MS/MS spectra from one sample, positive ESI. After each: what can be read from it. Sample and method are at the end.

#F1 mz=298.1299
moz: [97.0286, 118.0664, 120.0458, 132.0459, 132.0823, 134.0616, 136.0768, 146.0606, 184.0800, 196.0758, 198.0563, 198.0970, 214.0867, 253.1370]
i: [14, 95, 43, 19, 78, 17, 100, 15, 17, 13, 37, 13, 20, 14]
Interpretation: Likely formula C14H19NO6 ([M+H]+, ion C14H20NO6+). Likely class: Organooxygen compounds. Confidence 0.96. Retention time: 2.7 min.
Ranked candidates for C14H19NO6 [M+H]+: CC(=O)c1ccccc1NC1OC(CO)C(O)C(O)C1O (in silico) (17%); N-(4-acetylphenyl)-beta-d-galactopyranosylamine, CC(=O)c1ccc(NC2OC(CO)C(O)C(O)C2O)cc1 (5%); none of these (78%)
Fragment ions: m/z 97.0286 C5H5O2+; m/z 118.0664 C8H8N+; m/z 120.0458 C7H6NO+; m/z 132.0459 C8H6NO+; m/z 132.0823 C9H10N+; m/z 134.0616 C8H8NO+; m/z 136.0768 C8H10NO+; m/z 146.0606 C9H8NO+; m/z 196.0758 C13H10NO+; m/z 198.0563 C12H8NO2+; m/z 214.0867 C13H12NO2+ (CH8O4 lost)

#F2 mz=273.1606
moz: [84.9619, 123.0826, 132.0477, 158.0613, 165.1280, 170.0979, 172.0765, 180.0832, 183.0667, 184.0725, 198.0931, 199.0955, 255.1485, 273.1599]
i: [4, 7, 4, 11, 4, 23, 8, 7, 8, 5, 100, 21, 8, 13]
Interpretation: Likely formula C16H20N2O2 ([M+H]+, ion C16H21N2O2+). Likely class: Indoles and derivatives. Confidence 0.94. Retention time: 2.4 min.
Fragment ions: m/z 158.0613 C10H8NO+; m/z 170.0979 C12H12N+; m/z 172.0765 C11H10NO+; m/z 180.0832 C13H10N+ (C3H11NO2 lost); m/z 198.0931 C13H12NO+ (C3H9NO lost); m/z 273.1599 C16H21N2O2+ (precursor)

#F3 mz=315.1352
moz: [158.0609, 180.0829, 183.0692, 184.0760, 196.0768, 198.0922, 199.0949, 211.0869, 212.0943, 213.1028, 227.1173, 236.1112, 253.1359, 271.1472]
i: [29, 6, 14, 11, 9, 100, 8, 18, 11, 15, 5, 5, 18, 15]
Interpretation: Likely formula C17H18N2O4 ([M+H]+, ion C17H19N2O4+). Confidence 0.92. Retention time: 2.7 min.
Fragment ions: m/z 158.0609 C10H8NO+; m/z 180.0829 C13H10N+; m/z 183.0692 C12H9NO+•; m/z 184.0760 C12H10NO+; m/z 196.0768 C13H10NO+; m/z 198.0922 C13H12NO+; m/z 211.0869 C13H11N2O+; m/z 212.0943 C10H14NO4+; m/z 213.1028 C13H13N2O+; m/z 253.1359 C16H17N2O+ (CH2O3 lost); m/z 271.1472 C16H19N2O2+ (CO2 lost)

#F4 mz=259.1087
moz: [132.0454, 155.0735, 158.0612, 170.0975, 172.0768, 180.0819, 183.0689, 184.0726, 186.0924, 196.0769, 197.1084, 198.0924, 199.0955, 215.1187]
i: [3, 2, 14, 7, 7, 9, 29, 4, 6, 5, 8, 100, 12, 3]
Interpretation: Ion formula C14H15N2O3+; adduct and structure open. Confidence 1.00. Retention time: 2.1 min.
Fragment ions: m/z 158.0612 C10H8NO+; m/z 170.0975 C12H12N+ (C2H3NO3 lost); m/z 172.0768 C11H10NO+ (C3H5NO2 lost); m/z 180.0819 C13H10N+ (CH5NO3 lost); m/z 183.0689 C12H9NO+•; m/z 186.0924 C12H12NO+ (C2H3NO2 lost); m/z 196.0769 C13H10NO+ (CH5NO2 lost); m/z 197.1084 C13H13N2+ (CH2O3 lost); m/z 198.0924 C13H12NO+ (CH3NO2 lost)

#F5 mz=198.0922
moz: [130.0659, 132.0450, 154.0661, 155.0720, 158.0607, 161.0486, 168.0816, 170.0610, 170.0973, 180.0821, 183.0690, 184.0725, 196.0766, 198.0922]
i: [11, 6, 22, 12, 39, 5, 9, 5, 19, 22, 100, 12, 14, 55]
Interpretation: Ion formula C13H12NO+; adduct and structure open. Confidence 1.00. Retention time: 2.1 min.
Fragment ions: m/z 130.0659 C9H8N+ (C4H4O lost); m/z 132.0450 C8H6NO+ (C5H6 lost); m/z 154.0661 C11H8N+ (C2H4O lost); m/z 158.0607 C10H8NO+ (C3H4 lost); m/z 168.0816 C12H10N+ (CH2O lost); m/z 170.0610 C11H8NO+ (C2H4 lost); m/z 170.0973 C12H12N+ (CO lost); m/z 180.0821 C13H10N+ (H2O lost); m/z 183.0690 C12H9NO+•; m/z 198.0922 C13H12NO+ (precursor)

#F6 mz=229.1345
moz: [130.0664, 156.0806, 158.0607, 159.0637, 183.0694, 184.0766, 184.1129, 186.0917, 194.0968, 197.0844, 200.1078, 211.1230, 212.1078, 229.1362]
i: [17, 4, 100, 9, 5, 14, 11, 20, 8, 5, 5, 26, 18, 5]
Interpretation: Likely formula C14H16N2O ([M+H]+, ion C14H17N2O+). Confidence 0.99. Retention time: 3.1 min.
Ranked candidates for C14H16N2O [M+H]+: 3-(piperidin-2-ylmethylidene)-1H-indol-2-one, O=C1Nc2ccccc2C1=CC1CCCCN1 (21%); 3-piperidin-4-yl-1H-quinolin-2-one, O=c1[nH]c2ccccc2cc1C1CCNCC1 (10%); 3-piperidin-2-yl-1H-quinolin-2-one, O=c1[nH]c2ccccc2cc1C1CCCCN1 (9%); none of these (60%)
Fragment ions: m/z 130.0664 C9H8N+ (C5H9NO lost); m/z 158.0607 C10H8NO+ (C4H9N lost); m/z 184.0766 C12H10NO+ (C2H7N lost); m/z 184.1129 C13H14N+ (CH3NO lost); m/z 186.0917 C12H12NO+ (C2H5N lost); m/z 194.0968 C14H12N+ (H2O + NH3 lost); m/z 200.1078 C13H14NO+ (CH3N lost); m/z 211.1230 C14H15N2+ (H2O lost); m/z 212.1078 C14H14NO+ (NH3 lost); m/z 229.1362 C14H17N2O+ (precursor)

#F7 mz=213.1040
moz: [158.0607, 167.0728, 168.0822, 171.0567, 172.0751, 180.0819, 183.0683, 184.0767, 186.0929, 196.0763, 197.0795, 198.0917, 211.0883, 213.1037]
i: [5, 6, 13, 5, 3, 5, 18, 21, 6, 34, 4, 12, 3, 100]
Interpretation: Ion C13H13N2O+; neutral C13H12N2O, RDBE 9; structure open. Retention time: 2.5 min.
Fragment ions: m/z 158.0607 C10H8NO+ (C3H5N lost); m/z 168.0822 C12H10N+ (CH3NO lost); m/z 171.0567 C10H7N2O+ (C3H6 lost); m/z 183.0683 C12H9NO+•; m/z 184.0767 C12H10NO+ (CH3N lost); m/z 186.0929 C12H12NO+ (HCN lost); m/z 196.0763 C13H10NO+ (NH3 lost); m/z 213.1037 C13H13N2O+ (precursor)

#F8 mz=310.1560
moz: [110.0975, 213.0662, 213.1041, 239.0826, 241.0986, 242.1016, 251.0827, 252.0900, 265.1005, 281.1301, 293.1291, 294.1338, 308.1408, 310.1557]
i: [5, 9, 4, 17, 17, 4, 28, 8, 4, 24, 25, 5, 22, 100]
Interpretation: Likely formula C18H19N3O2 ([M+H]+, ion C18H20N3O2+). Confidence 0.85. Retention time: 3.2 min.
Fragment ions: m/z 110.0975 C7H12N+; m/z 213.0662 C12H9N2O2+ (C6H11N lost); m/z 213.1041 C13H13N2O+ (C5H7NO lost); m/z 239.0826 C14H11N2O2+ (C4H9N lost); m/z 241.0986 C14H13N2O2+ (C4H7N lost); m/z 251.0827 C15H11N2O2+ (C3H9N lost); m/z 252.0900 C15H12N2O2+•; m/z 265.1005 C16H13N2O2+ (C2H7N lost); m/z 281.1301 C17H17N2O2+ (CH3N lost); m/z 293.1291 C18H17N2O2+ (NH3 lost); m/z 310.1557 C18H20N3O2+ (precursor)

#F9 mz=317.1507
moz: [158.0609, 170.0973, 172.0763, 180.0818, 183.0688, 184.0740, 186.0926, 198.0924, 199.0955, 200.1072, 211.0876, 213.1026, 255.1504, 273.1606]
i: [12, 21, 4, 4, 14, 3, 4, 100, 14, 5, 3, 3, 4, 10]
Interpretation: Ion formula probably C17H21N2O4+. Confidence 0.69. Retention time: 2.8 min.
Fragment ions: m/z 158.0609 C10H8NO+; m/z 170.0973 C12H12N+; m/z 180.0818 C13H10N+; m/z 183.0688 C12H9NO+•; m/z 198.0924 C13H12NO+; m/z 200.1072 C13H14NO+; m/z 255.1504 C16H19N2O+ (CH2O3 lost); m/z 273.1606 C16H21N2O2+ (CO2 lost)

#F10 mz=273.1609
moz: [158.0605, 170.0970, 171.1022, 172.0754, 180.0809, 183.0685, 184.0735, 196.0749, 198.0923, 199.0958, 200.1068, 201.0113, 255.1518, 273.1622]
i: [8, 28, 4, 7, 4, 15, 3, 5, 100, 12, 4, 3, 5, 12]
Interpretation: Likely formula C16H20N2O2 ([M+H]+, ion C16H21N2O2+). Likely class: Indoles and derivatives. Confidence 0.94. Retention time: 2.8 min.
Fragment ions: m/z 158.0605 C10H8NO+; m/z 170.0970 C12H12N+; m/z 183.0685 C12H9NO+•; m/z 198.0923 C13H12NO+ (C3H9NO lost); m/z 255.1518 C16H19N2O+ (H2O lost); m/z 273.1622 C16H21N2O2+ (precursor)

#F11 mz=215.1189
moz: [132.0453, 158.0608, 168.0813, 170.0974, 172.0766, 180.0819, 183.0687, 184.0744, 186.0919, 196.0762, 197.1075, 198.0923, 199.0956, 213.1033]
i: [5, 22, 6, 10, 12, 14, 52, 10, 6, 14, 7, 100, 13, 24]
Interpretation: Ion formula C13H15N2O+; adduct and structure open. Confidence 1.00. Retention time: 2.1 min.
Fragment ions: m/z 132.0453 C8H6NO+ (C5H9N lost); m/z 158.0608 C10H8NO+ (C3H7N lost); m/z 168.0813 C12H10N+ (CH5NO lost); m/z 170.0974 C12H12N+ (CH3NO lost); m/z 172.0766 C11H10NO+ (C2H5N lost); m/z 180.0819 C13H10N+ (H2O + NH3 lost); m/z 183.0687 C12H9NO+•; m/z 186.0919 C12H12NO+ (CH3N lost); m/z 197.1075 C13H13N2+ (H2O lost); m/z 198.0923 C13H12NO+ (NH3 lost)

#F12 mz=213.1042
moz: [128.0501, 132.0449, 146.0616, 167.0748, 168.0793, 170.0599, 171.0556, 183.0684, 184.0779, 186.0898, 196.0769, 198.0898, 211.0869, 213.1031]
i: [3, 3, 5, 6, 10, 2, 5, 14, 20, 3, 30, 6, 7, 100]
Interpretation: Ion formula C13H13N2O+; adduct and structure open. Confidence 1.00. Retention time: 2.7 min.
Fragment ions: m/z 128.0501 C9H6N+ (C4H7NO lost); m/z 132.0449 C8H6NO+ (C5H7N lost); m/z 146.0616 C9H8NO+ (C4H5N lost); m/z 167.0748 C12H9N+•; m/z 171.0556 C10H7N2O+ (C3H6 lost); m/z 183.0684 C12H9NO+•; m/z 184.0779 C12H10NO+ (CH3N lost); m/z 196.0769 C13H10NO+ (NH3 lost); m/z 213.1031 C13H13N2O+ (precursor)

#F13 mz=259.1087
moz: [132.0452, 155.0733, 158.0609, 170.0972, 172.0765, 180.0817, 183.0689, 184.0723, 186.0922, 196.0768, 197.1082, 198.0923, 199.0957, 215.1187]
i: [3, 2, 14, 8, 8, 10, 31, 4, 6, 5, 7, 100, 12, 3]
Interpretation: Ion formula C14H15N2O3+; adduct and structure open. Confidence 1.00. Retention time: 2.1 min.
Fragment ions: m/z 158.0609 C10H8NO+; m/z 170.0972 C12H12N+ (C2H3NO3 lost); m/z 172.0765 C11H10NO+ (C3H5NO2 lost); m/z 180.0817 C13H10N+ (CH5NO3 lost); m/z 183.0689 C12H9NO+•; m/z 186.0922 C12H12NO+ (C2H3NO2 lost); m/z 196.0768 C13H10NO+ (CH5NO2 lost); m/z 197.1082 C13H13N2+ (CH2O3 lost); m/z 198.0923 C13H12NO+ (CH3NO2 lost)

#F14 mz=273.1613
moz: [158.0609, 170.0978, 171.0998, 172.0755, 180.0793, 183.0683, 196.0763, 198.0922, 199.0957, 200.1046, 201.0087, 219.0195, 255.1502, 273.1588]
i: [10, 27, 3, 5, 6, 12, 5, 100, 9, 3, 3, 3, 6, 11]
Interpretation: Likely formula C16H20N2O2 ([M+H]+, ion C16H21N2O2+). Likely class: Indoles and derivatives. Confidence 0.94. Retention time: 2.8 min.
Fragment ions: m/z 158.0609 C10H8NO+; m/z 170.0978 C12H12N+; m/z 183.0683 C12H9NO+•; m/z 196.0763 C13H10NO+ (C3H11NO lost); m/z 198.0922 C13H12NO+ (C3H9NO lost); m/z 255.1502 C16H19N2O+ (H2O lost); m/z 273.1588 C16H21N2O2+ (precursor)

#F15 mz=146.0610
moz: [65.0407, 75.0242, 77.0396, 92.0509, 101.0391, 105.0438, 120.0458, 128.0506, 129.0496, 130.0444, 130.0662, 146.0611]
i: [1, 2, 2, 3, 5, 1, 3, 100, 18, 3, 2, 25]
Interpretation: Ion formula C9H8NO+; adduct and structure open. Likely class: Isoquinolines and derivatives. Confidence 1.00. Retention time: 3.4 min.
Fragment ions: m/z 101.0391 C8H5+ (CH3NO lost); m/z 128.0506 C9H6N+ (H2O lost); m/z 146.0611 C9H8NO+ (precursor)

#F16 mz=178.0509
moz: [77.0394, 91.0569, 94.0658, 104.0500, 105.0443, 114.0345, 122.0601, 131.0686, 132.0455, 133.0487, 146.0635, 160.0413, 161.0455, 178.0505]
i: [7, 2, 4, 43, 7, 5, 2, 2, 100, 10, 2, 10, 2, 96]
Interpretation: Likely formula C9H7NO3 ([M+H]+, ion C9H8NO3+). Confidence 0.95. Retention time: 3.1 min.
Fragment ions: m/z 77.0394 C6H5+; m/z 94.0658 C6H8N+ (C3O3 lost); m/z 104.0500 C7H6N+ (C2H2O3 lost); m/z 132.0455 C8H6NO+ (CH2O2 lost); m/z 160.0413 C9H6NO2+ (H2O lost); m/z 178.0505 C9H8NO3+ (precursor)

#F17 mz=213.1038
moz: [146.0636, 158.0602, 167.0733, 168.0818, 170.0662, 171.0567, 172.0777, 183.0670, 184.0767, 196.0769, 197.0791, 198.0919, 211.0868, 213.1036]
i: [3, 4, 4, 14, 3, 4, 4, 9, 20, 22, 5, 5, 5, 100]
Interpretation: Formula only (level 4): ion C13H13N2O+; adduct uncertain. Retention time: 2.7 min.
Fragment ions: m/z 158.0602 C10H8NO+ (C3H5N lost); m/z 167.0733 C12H9N+•; m/z 168.0818 C12H10N+ (CH3NO lost); m/z 171.0567 C10H7N2O+ (C3H6 lost); m/z 172.0777 C11H10NO+ (C2H3N lost); m/z 184.0767 C12H10NO+ (CH3N lost); m/z 196.0769 C13H10NO+ (NH3 lost); m/z 213.1036 C13H13N2O+ (precursor)

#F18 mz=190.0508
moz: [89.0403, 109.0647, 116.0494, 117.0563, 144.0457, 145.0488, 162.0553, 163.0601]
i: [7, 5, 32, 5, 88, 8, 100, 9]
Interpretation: Neutral formula C10H7NO3 ([M+H]+); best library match Kynurenic acid, SMILES O=C(O)c1cc(=O)c2ccccc2[nH]1. (Quinolines and derivatives). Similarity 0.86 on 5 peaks. Retention time: 2.1 min.
Fragment ions: m/z 116.0494 C8H6N+ (C2H2O3 lost); m/z 144.0457 C9H6NO+ (CH2O2 lost); m/z 162.0553 C9H8NO2+ (CO lost)

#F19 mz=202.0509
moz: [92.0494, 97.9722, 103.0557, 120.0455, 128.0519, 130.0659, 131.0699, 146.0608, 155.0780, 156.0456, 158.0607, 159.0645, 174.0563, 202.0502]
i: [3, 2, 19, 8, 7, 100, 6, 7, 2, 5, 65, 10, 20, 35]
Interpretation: Ion formula C11H8NO3+; adduct and structure open. Confidence 0.99. Retention time: 3.2 min.
Fragment ions: m/z 103.0557 C8H7+ (C3HNO3 lost); m/z 120.0455 C7H6NO+ (C4H2O2 lost); m/z 130.0659 C9H8N+ (C2O3 lost); m/z 146.0608 C9H8NO+ (C2O2 lost); m/z 156.0456 C10H6NO+ (CH2O2 lost); m/z 158.0607 C10H8NO+ (CO2 lost); m/z 174.0563 C10H8NO2+ (CO lost); m/z 202.0502 C11H8NO3+ (precursor)

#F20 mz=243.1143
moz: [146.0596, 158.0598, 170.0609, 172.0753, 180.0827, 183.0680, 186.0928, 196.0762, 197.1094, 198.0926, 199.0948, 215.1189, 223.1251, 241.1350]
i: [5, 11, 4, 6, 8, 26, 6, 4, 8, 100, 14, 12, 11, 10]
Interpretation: Likely formula C14H14N2O2 ([M+H]+, ion C14H15N2O2+). Confidence 0.92. Retention time: 3.4 min.
Fragment ions: m/z 170.0609 C11H8NO+ (C3H7NO lost); m/z 180.0827 C13H10N+ (CH5NO2 lost); m/z 183.0680 C12H9NO+•; m/z 186.0928 C12H12NO+ (C2H3NO lost); m/z 196.0762 C13H10NO+ (CH5NO lost); m/z 197.1094 C13H13N2+ (CH2O2 lost); m/z 198.0926 C13H12NO+ (CH3NO lost); m/z 215.1189 C13H15N2O+ (CO lost)

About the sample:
Source given for the study: food metagenome
Mass spectrometer: maXis
Preparation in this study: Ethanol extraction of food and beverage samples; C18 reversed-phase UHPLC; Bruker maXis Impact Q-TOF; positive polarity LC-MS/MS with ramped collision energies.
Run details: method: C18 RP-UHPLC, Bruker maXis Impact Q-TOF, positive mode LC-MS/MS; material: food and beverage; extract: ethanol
Title: Global Foodomics dataset 3500
Tags: food
